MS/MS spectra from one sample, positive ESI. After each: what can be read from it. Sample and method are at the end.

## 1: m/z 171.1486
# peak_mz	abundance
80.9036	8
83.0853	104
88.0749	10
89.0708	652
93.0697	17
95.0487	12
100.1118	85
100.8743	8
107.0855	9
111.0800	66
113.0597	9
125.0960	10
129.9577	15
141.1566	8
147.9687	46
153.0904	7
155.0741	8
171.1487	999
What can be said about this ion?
C9H19N2O+; most likely C9H18N2O as [M+H]+. No structure assigned. tR 6.9 min.
Possible structures for C9H18N2O [M+H]+ (probability): 1-Cyclohexyl-3-ethylurea, CCNC(=O)NC1CCCCC1, p=0.23; 2-amino-N-cyclohexylpropanamide, CC(N)C(=O)NC1CCCCC1, p=0.07; something else, p=0.70
Peaks: 83.0853: C6H11+; 89.0708: C3H9N2O+; 100.1118: C6H14N+; 111.0800: C7H11O+; 171.1487: precursor

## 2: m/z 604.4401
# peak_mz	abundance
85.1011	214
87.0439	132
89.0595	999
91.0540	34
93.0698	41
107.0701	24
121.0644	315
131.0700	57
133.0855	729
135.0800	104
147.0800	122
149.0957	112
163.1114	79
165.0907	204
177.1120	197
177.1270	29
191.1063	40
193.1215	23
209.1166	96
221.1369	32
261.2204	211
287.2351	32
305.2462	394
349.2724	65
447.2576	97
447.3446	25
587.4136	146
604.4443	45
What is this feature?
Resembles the [M+NH4]+ spectrum of Nonoxynol-9 (CCCCCCCCCc1ccc(OCCOCCOCCOCCOCCOCCOCCOCCOCCO)cc1, m/z 634.4525); the precursor differs by -CH2O. Formula C32H58O9, [M+NH4]+. The link is tentative. tR 5.9 min.
Peaks: 85.1011: C6H13+; 87.0439: C4H7O2+; 91.0540: C7H7+; 93.0698: C7H9+; 107.0701: C4H11O3+; 121.0644: C8H9O+; 131.0700: C6H11O3+; 135.0800: C9H11O+; 147.0800: C10H11O+; 149.0957: C10H13O+; 163.1114: C11H15O+; 165.0907: C10H13O2+; 191.1063: C12H15O2+; 193.1215: C12H17O2+; 209.1166: C12H17O3+; 261.2204: C18H29O+; 305.2462: C20H33O2+; 587.4136: C32H59O9+; 604.4443: precursor

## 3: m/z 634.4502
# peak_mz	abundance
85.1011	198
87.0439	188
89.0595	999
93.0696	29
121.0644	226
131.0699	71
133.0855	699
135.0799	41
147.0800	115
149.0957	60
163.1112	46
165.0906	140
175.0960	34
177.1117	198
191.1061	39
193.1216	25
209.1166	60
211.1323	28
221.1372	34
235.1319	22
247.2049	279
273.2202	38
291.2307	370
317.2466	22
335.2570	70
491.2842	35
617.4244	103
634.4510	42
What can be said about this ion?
Nonoxynol-9, C33H60O10, [M+NH4]+, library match (level 2). SMILES CCCCCCCCCc1ccc(OCCOCCOCCOCCOCCOCCOCCOCCOCCO)cc1. Compound class: Benzenoids > Phenol ethers. tR 5.6 min.
Peaks: 85.1011: C6H13+ from *CCCCCC; 87.0439: C4H7O2+; 89.0595: C4H9O2+ from *CCOCCO; 93.0696: C7H9+; 121.0644: C8H9O+; 131.0699: C6H11O3+; 133.0855: C6H13O3+ from *CCOCCOCCO; 135.0799: C9H11O+; 147.0800: C10H11O+; 149.0957: C10H13O+; 163.1112: C11H15O+; 165.0906: C10H13O2+; 175.0960: C8H15O4+; 177.1117: C8H17O4+ from *CCOCCOCCOCCO; 191.1061: C12H15O2+; 193.1216: C12H17O2+; 209.1166: C12H17O3+; 211.1323: C12H19O3+; 221.1372: C10H21O5+ from *CCOCCOCCOCCOCCO; 247.2049: C17H27O+ from *CCOc1ccc(CCCCCCCCC)cc1; 273.2202: C19H29O+; 291.2307: C19H31O2+ from *CCOCCOc1ccc(CCCCCCCCC)cc1; 335.2570: C21H35O3+ from *CCOCCOCCOc1ccc(CCCCCCCCC)cc1; 491.2842: C24H43O10+ from *c1ccc(OCCOCCOCCOCCOCCOCCOCCOCCOCCO)cc1; 617.4244: C33H61O10+; 634.4510: precursor

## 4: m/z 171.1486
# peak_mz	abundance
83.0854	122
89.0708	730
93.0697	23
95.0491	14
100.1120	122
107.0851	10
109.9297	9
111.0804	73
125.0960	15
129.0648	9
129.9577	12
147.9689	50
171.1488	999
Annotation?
C9H19N2O+; most likely C9H18N2O as [M+H]+. No structure assigned. tR 7.3 min.
Possible structures for C9H18N2O [M+H]+ (probability): 1-Cyclohexyl-3-ethylurea, CCNC(=O)NC1CCCCC1, p=0.23; 2-amino-N-cyclohexylpropanamide, CC(N)C(=O)NC1CCCCC1, p=0.07; something else, p=0.70
Peaks: 83.0854: C6H11+; 89.0708: C3H9N2O+; 100.1120: C6H14N+; 111.0804: C7H11O+; 171.1488: precursor

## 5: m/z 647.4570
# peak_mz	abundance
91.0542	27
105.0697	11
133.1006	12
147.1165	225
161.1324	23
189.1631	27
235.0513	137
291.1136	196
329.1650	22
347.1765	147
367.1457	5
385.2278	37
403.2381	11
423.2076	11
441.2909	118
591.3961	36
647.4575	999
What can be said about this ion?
C42H64O3P+; most likely C42H63O3P as [M+H]+. No structure assigned. Likely class: Benzene and substituted derivatives. tR 7.7 min.
Possible structures for C42H63O3P [M+H]+ (probability): Irgafos 168, CC(C)(C)c1ccc(OP(Oc2ccc(C(C)(C)C)cc2C(C)(C)C)Oc2ccc(C(C)(C)C)cc2C(C)(C)C)c(C(C)(C)C)c1, p=0.30; tris(3,5-ditert-butylphenyl) phosphite, CC(C)(C)c1cc(OP(Oc2cc(C(C)(C)C)cc(C(C)(C)C)c2)Oc2cc(C(C)(C)C)cc(C(C)(C)C)c2)cc(C(C)(C)C)c1, p=0.07; something else, p=0.63
Peaks: 91.0542: C7H7+; 105.0697: C8H9+; 133.1006: C10H13+; 147.1165: C11H15+; 161.1324: C12H17+; 189.1631: C14H21+; 235.0513: C12H12O3P+; 291.1136: C16H20O3P+; 347.1765: C20H28O3P+; 403.2381: C24H36O3P+; 423.2076: C26H32O3P+; 591.3961: C38H56O3P+; 647.4575: precursor

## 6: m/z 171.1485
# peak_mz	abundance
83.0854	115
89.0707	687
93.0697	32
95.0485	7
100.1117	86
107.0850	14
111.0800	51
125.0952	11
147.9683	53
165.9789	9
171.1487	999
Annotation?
C9H19N2O+; most likely C9H18N2O as [M+H]+. No structure assigned. tR 7.0 min.
Possible structures for C9H18N2O [M+H]+ (probability): 1-Cyclohexyl-3-ethylurea, CCNC(=O)NC1CCCCC1, p=0.23; 2-amino-N-cyclohexylpropanamide, CC(N)C(=O)NC1CCCCC1, p=0.07; something else, p=0.70
Peaks: 83.0854: C6H11+; 89.0707: C3H9N2O+; 93.0697: C7H9+; 100.1117: C6H14N+; 111.0800: C7H11O+; 171.1487: precursor

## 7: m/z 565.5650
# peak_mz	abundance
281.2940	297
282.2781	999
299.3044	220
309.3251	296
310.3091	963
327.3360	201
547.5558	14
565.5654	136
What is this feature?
Ion formula C36H73N2O2+; adduct and structure open. Likely class: Fatty Acyls. tR 7.9 min.
Peaks: 281.2940: C18H37N2+; 282.2781: C18H36NO+; 299.3044: C18H39N2O+; 309.3251: C20H41N2+; 310.3091: C20H40NO+; 327.3360: C20H43N2O+; 565.5654: precursor

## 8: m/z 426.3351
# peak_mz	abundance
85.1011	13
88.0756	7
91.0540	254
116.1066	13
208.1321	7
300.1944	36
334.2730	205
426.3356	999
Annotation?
Ion formula C28H44NO2+; adduct and structure open. Likely class: Benzene and substituted derivatives. tR 5.5 min.
Peaks: 85.1011: C6H13+; 91.0540: C7H7+; 116.1066: C6H14NO+; 300.1944: C19H26NO2+; 334.2730: C21H36NO2+; 426.3356: precursor

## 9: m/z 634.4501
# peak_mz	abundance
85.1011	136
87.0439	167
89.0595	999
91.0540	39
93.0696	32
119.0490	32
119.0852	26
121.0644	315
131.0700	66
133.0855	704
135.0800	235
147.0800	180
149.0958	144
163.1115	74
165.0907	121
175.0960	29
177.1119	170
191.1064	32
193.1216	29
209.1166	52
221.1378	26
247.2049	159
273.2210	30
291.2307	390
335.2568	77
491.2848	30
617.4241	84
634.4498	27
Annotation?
Putatively Nonoxynol-9 (C33H60O10, [M+NH4]+): O(CCOCCOCCO)CCOCCOCCOCCOCCOCCOc1ccc(CCCCCCCCC)cc1. tR 5.7 min.
Peaks: 85.1011: C6H13+ from *CCCCCC; 87.0439: C4H7O2+; 89.0595: C4H9O2+ from *CCOCCO; 91.0540: C7H7+ benzyl/tropylium; 93.0696: C7H9+; 119.0490: C8H7O+; 119.0852: C9H11+; 121.0644: C8H9O+; 131.0700: C6H11O3+; 133.0855: C6H13O3+ from *CCOCCOCCO; 135.0800: C9H11O+; 147.0800: C10H11O+; 149.0958: C10H13O+; 163.1115: C11H15O+; 165.0907: C10H13O2+; 175.0960: C8H15O4+; 177.1119: C8H17O4+ from *CCOCCOCCOCCO; 191.1064: C12H15O2+; 193.1216: C12H17O2+; 209.1166: C12H17O3+; 221.1378: C10H21O5+ from *CCOCCOCCOCCOCCO; 247.2049: C17H27O+ from *CCOc1ccc(CCCCCCCCC)cc1; 273.2210: C19H29O+; 291.2307: C19H31O2+ from *CCOCCOc1ccc(CCCCCCCCC)cc1; 335.2568: C21H35O3+ from *CCOCCOCCOc1ccc(CCCCCCCCC)cc1; 491.2848: C24H43O10+ from *c1ccc(OCCOCCOCCOCCOCCOCCOCCOCCOCCO)cc1; 617.4241: C33H61O10+; 634.4498: precursor

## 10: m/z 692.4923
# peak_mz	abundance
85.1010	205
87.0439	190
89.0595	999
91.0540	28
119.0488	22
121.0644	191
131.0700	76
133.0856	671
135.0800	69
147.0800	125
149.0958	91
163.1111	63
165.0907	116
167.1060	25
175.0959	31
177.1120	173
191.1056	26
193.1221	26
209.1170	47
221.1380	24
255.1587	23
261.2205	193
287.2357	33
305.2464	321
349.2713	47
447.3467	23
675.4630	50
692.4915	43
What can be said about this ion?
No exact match. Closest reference: Nonoxynol-9, CCCCCCCCCc1ccc(OCCOCCOCCOCCOCCOCCOCCOCCOCCO)cc1 ([M+NH4]+ 634.4525), shifted by +58.0419 (+C3H6O). So [M+NH4]+ of C36H66O11. Treat the relationship as a lead only. tR 5.9 min.
Peaks: 85.1010: C6H13+; 87.0439: C4H7O2+; 89.0595: C4H9O2+; 91.0540: C7H7+; 119.0488: C8H7O+; 121.0644: C8H9O+; 131.0700: C6H11O3+; 133.0856: C6H13O3+; 135.0800: C9H11O+; 147.0800: C10H11O+; 149.0958: C10H13O+; 163.1111: C11H15O+; 165.0907: C10H13O2+; 175.0959: C8H15O4+; 177.1120: C8H17O4+; 191.1056: C12H15O2+; 193.1221: C12H17O2+; 209.1170: C12H17O3+; 221.1380: C10H21O5+; 305.2464: C20H33O2+; 349.2713: C22H37O3+; 675.4630: C36H67O11+; 692.4915: precursor

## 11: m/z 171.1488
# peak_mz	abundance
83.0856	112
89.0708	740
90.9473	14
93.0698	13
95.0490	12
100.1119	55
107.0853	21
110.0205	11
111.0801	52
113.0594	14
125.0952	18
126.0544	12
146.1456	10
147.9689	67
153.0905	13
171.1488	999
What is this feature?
C9H19N2O+; most likely C9H18N2O as [M+H]+. No structure assigned. tR 6.6 min.
Possible structures for C9H18N2O [M+H]+ (probability): 1-Cyclohexyl-3-ethylurea, CCNC(=O)NC1CCCCC1, p=0.23; 2-amino-N-cyclohexylpropanamide, CC(N)C(=O)NC1CCCCC1, p=0.07; something else, p=0.70
Peaks: 83.0856: C6H11+; 89.0708: C3H9N2O+; 100.1119: C6H14N+; 111.0801: C7H11O+; 171.1488: precursor

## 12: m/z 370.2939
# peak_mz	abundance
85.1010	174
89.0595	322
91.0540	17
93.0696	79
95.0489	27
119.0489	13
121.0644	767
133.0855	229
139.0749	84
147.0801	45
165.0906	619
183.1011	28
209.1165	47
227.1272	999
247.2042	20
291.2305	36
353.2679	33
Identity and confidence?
C21H40NO4+; most likely C21H36O4 as [M+NH4]+. No structure assigned. Likely class: Phenol ethers. tR 5.7 min.
Possible structures for C21H36O4 [M+NH4]+ (probability): CCCCCCC(C)(C)c1ccc(OCCOCCOCCO)cc1, p=0.29; something else, p=0.71
Peaks: 85.1010: C6H13+; 93.0696: C7H9+; 121.0644: C8H9O+; 139.0749: C8H11O2+; 147.0801: C10H11O+; 165.0906: C10H13O2+; 227.1272: C12H19O4+

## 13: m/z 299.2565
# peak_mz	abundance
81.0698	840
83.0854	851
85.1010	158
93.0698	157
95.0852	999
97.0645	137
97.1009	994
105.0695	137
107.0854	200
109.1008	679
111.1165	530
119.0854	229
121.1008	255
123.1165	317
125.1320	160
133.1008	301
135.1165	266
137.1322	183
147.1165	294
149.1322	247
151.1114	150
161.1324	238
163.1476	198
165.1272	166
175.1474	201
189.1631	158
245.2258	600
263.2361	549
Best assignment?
Ion formula C18H35O3+; adduct and structure open. tR 5.9 min.
Peaks: 81.0698: C6H9+; 83.0854: C6H11+; 85.1010: C6H13+; 93.0698: C7H9+; 95.0852: C7H11+; 97.0645: C6H9O+; 97.1009: C7H13+; 105.0695: C8H9+; 107.0854: C8H11+; 109.1008: C8H13+; 111.1165: C8H15+; 119.0854: C9H11+; 121.1008: C9H13+; 123.1165: C9H15+; 125.1320: C9H17+; 133.1008: C10H13+; 135.1165: C10H15+; 137.1322: C10H17+; 147.1165: C11H15+; 149.1322: C11H17+; 151.1114: C10H15O+; 161.1324: C12H17+; 163.1476: C12H19+; 245.2258: C18H29+; 263.2361: C18H31O+

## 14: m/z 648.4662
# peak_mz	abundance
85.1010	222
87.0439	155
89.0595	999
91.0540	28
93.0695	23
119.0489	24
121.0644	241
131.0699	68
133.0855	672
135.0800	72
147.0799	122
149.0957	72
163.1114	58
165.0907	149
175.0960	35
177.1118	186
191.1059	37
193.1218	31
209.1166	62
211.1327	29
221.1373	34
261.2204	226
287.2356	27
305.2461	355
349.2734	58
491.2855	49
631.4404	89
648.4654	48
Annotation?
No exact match. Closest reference: Nonoxynol-9, CCCCCCCCCc1ccc(OCCOCCOCCOCCOCCOCCOCCOCCOCCO)cc1 ([M+NH4]+ 634.4525), shifted by +14.0157 (+CH2). Ion C34H66NO10+, neutral C34H62O10. Likely change: one more CH2 (methylated form or homolog). tR 5.9 min.
Peaks: 85.1010: C6H13+; 87.0439: C4H7O2+; 91.0540: C7H7+; 93.0695: C7H9+; 119.0489: C8H7O+; 121.0644: C8H9O+; 131.0699: C6H11O3+; 135.0800: C9H11O+; 147.0799: C10H11O+; 149.0957: C10H13O+; 163.1114: C11H15O+; 165.0907: C10H13O2+; 175.0960: C8H15O4+; 191.1059: C12H15O2+; 193.1218: C12H17O2+; 209.1166: C12H17O3+; 211.1327: C12H19O3+; 261.2204: C18H29O+; 287.2356: C20H31O+; 305.2461: C20H33O2+; 349.2734: C22H37O3+; 491.2855: C24H43O10+; 631.4404: C34H63O10+; 648.4654: precursor

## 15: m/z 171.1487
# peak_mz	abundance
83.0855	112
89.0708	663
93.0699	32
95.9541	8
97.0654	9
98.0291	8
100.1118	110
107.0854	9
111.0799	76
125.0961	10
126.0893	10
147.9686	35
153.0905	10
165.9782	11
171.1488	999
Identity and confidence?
C9H19N2O+; most likely C9H18N2O as [M+H]+. No structure assigned. tR 7.2 min.
Possible structures for C9H18N2O [M+H]+ (probability): 1-Cyclohexyl-3-ethylurea, CCNC(=O)NC1CCCCC1, p=0.23; 2-amino-N-cyclohexylpropanamide, CC(N)C(=O)NC1CCCCC1, p=0.07; something else, p=0.70
Peaks: 83.0855: C6H11+; 89.0708: C3H9N2O+; 93.0699: C7H9+; 100.1118: C6H14N+; 111.0799: C7H11O+; 171.1488: precursor

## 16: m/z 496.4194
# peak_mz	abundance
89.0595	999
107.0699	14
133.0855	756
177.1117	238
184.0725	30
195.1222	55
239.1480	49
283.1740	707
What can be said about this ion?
C26H58NO7+; most likely C26H54O7 as [M+NH4]+. No structure assigned. Likely class: Organooxygen compounds. tR 6.3 min.
Possible structures for C26H54O7 [M+NH4]+ (probability): 3,6,9,12,15,18-Hexaoxadotriacontan-1-ol, CCCCCCCCCCCCCCOCCOCCOCCOCCOCCOCCO, p=0.30; CCCCCCCCCCCCC(C)OCCOCCOCCOCCOCCOCCO (in silico), p=0.07; something else, p=0.63
Peaks: 195.1222: C8H19O5+; 239.1480: C10H23O6+; 283.1740: C12H27O7+

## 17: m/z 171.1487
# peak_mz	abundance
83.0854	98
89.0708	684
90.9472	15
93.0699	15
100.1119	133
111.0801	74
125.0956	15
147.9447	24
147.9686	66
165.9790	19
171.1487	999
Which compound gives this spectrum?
C9H19N2O+; most likely C9H18N2O as [M+H]+. No structure assigned. tR 7.4 min.
Possible structures for C9H18N2O [M+H]+ (probability): 1-Cyclohexyl-3-ethylurea, CCNC(=O)NC1CCCCC1, p=0.24; 2-amino-N-cyclohexylpropanamide, CC(N)C(=O)NC1CCCCC1, p=0.07; something else, p=0.69
Peaks: 83.0854: C6H11+; 89.0708: C3H9N2O+; 100.1119: C6H14N+; 111.0801: C7H11O+; 171.1487: precursor

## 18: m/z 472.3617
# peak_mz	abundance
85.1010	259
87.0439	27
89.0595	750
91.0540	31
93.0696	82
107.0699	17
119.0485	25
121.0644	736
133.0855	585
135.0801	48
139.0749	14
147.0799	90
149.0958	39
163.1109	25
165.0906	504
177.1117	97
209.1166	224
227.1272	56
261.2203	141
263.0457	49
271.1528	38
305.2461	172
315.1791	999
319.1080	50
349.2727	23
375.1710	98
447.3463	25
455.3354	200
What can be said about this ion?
C26H50NO6+; most likely C26H46O6 as [M+NH4]+. No structure assigned. tR 5.9 min.
Peaks: 85.1010: C6H13+; 93.0696: C7H9+; 121.0644: C8H9O+; 135.0801: C9H11O+; 147.0799: C10H11O+; 165.0906: C10H13O2+; 209.1166: C12H17O3+; 227.1272: C12H19O4+; 315.1791: C16H27O6+; 455.3354: C26H47O6+

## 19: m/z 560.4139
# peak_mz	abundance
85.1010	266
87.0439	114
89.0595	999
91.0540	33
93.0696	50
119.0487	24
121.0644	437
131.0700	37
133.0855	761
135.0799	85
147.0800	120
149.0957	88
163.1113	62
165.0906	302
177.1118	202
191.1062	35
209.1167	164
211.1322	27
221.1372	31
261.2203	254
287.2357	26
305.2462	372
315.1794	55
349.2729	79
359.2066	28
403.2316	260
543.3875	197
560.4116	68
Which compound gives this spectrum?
C30H58NO8+; most likely C30H54O8 as [M+NH4]+. No structure assigned. tR 5.9 min.
Peaks: 85.1010: C6H13+; 87.0439: C4H7O2+; 93.0696: C7H9+; 121.0644: C8H9O+; 135.0799: C9H11O+; 147.0800: C10H11O+; 149.0957: C10H13O+; 163.1113: C11H15O+; 165.0906: C10H13O2+; 209.1167: C12H17O3+; 261.2203: C18H29O+; 305.2462: C20H33O2+; 315.1794: C16H27O6+; 403.2316: C20H35O8+; 543.3875: C30H55O8+; 560.4116: precursor

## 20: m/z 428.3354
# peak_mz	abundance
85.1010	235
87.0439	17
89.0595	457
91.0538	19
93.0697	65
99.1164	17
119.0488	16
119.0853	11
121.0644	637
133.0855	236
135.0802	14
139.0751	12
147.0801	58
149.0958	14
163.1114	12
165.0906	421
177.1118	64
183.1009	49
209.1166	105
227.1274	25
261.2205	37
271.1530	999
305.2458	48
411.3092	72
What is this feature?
C24H46NO5+; most likely C24H42O5 as [M+NH4]+. No structure assigned. tR 5.9 min.
Peaks: 85.1010: C6H13+; 93.0697: C7H9+; 121.0644: C8H9O+; 147.0801: C10H11O+; 165.0906: C10H13O2+; 183.1009: C10H15O3+; 209.1166: C12H17O3+; 271.1530: C14H23O5+; 411.3092: C24H43O5+

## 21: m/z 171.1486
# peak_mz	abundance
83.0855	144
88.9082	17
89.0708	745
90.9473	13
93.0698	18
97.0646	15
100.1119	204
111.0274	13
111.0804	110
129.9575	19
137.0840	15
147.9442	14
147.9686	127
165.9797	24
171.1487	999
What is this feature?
C9H19N2O+; most likely C9H18N2O as [M+H]+. No structure assigned. tR 7.5 min.
Possible structures for C9H18N2O [M+H]+ (probability): 1-Cyclohexyl-3-ethylurea, CCNC(=O)NC1CCCCC1, p=0.23; 2-amino-N-cyclohexylpropanamide, CC(N)C(=O)NC1CCCCC1, p=0.07; something else, p=0.70
Peaks: 83.0855: C6H11+; 89.0708: C3H9N2O+; 100.1119: C6H14N+; 111.0804: C7H11O+; 171.1487: precursor

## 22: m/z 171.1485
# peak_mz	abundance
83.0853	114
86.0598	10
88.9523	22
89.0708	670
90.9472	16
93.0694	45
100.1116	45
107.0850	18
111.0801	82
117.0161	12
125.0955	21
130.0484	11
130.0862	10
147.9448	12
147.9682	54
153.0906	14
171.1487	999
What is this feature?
C9H19N2O+; most likely C9H18N2O as [M+H]+. No structure assigned. tR 6.3 min.
Peaks: 83.0853: C6H11+; 89.0708: C3H9N2O+; 93.0694: C7H9+; 100.1116: C6H14N+; 111.0801: C7H11O+; 171.1487: precursor

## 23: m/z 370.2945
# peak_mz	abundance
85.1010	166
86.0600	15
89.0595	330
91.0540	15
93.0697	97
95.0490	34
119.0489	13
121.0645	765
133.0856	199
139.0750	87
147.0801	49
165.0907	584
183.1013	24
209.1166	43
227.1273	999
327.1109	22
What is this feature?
C21H40NO4+; most likely C21H36O4 as [M+NH4]+. No structure assigned. tR 5.6 min.
Possible structures for C21H36O4 [M+NH4]+ (probability): CCCCCCC(C)(C)c1ccc(OCCOCCOCCO)cc1, p=0.29; something else, p=0.71
Peaks: 85.1010: C6H13+; 93.0697: C7H9+; 121.0645: C8H9O+; 139.0750: C8H11O2+; 147.0801: C10H11O+; 165.0907: C10H13O2+; 227.1273: C12H19O4+

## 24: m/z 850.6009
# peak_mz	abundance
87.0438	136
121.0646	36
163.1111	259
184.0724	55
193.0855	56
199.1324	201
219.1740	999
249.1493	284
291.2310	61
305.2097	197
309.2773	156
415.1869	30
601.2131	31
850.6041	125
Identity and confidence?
Unknown. tR 7.3 min.

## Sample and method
Sample origin: Homo sapiens
Mass spectrometer: Q Exactive
Preparation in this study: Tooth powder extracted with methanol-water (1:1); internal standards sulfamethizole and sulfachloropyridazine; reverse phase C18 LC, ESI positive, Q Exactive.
Run details: method: C18 reverse phase, ESI positive, Q Exactive; clinical group: no disease reported; material: tooth powder; extract: methanol-water (1:1)
Title: phase2 1000 teeth
Repository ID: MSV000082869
